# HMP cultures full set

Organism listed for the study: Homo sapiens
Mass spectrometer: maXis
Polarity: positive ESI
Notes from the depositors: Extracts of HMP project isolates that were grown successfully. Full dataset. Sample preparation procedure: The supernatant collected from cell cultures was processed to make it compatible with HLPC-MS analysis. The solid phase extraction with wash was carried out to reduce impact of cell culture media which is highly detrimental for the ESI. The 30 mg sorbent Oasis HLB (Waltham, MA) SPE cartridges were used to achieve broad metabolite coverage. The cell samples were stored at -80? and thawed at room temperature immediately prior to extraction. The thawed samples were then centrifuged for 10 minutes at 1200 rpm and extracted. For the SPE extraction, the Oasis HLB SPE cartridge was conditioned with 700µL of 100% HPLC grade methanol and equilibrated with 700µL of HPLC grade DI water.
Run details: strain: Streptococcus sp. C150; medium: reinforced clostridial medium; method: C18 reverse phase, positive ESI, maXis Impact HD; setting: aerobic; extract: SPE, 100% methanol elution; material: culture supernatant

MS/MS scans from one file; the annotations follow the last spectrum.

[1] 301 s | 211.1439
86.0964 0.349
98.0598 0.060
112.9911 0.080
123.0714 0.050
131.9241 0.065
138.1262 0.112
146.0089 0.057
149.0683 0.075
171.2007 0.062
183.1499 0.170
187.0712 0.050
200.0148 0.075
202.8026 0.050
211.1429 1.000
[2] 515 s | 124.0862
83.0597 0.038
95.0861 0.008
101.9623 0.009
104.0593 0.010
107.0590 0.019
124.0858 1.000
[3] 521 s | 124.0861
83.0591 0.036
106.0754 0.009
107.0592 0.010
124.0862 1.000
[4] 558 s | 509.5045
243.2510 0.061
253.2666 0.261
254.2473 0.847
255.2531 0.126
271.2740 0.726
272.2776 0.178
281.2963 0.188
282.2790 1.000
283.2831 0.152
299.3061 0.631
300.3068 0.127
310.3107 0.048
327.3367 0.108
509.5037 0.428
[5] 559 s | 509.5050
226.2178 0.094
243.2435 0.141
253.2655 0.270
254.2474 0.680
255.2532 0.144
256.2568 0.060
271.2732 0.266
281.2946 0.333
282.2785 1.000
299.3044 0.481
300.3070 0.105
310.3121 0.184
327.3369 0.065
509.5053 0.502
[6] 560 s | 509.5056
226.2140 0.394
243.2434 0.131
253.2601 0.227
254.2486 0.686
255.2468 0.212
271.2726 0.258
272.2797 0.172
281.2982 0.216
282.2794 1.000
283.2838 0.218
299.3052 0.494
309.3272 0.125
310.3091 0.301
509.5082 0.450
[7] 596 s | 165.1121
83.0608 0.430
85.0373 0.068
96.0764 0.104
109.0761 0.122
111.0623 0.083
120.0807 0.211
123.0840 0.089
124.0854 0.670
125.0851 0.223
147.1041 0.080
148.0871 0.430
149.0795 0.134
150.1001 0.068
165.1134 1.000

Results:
1 (211.1439): The ion is C11H19N2O2+.
2 (124.0862): The ion is C6H10N3+.
3 (124.0861): The ion is C6H10N3+.
4 (509.5045): C32H65N2O2+; most likely C32H64N2O2 as [M+H]+. No structure assigned. Likely class: Fatty Acyls.
Ranked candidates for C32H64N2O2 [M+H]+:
- N-[2-(tetradecanoylamino)ethyl]hexadecanamide, CCCCCCCCCCCCCCCC(=O)NCCNC(=O)CCCCCCCCCCCCC: 0.50
- other: 0.50
5 (509.5050): C32H65N2O2+; most likely C32H64N2O2 as [M+H]+. No structure assigned. Likely class: Fatty Acyls.
Ranked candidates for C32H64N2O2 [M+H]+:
- N-[2-(tetradecanoylamino)ethyl]hexadecanamide, CCCCCCCCCCCCCCCC(=O)NCCNC(=O)CCCCCCCCCCCCC: 0.50
- other: 0.50
6 (509.5056): C32H65N2O2+; most likely C32H64N2O2 as [M+H]+. No structure assigned. Likely class: Fatty Acyls.
Ranked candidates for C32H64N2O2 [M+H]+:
- N-[2-(tetradecanoylamino)ethyl]hexadecanamide, CCCCCCCCCCCCCCCC(=O)NCCNC(=O)CCCCCCCCCCCCC: 0.50
- other: 0.50
7 (165.1121): The ion is C8H13N4+.
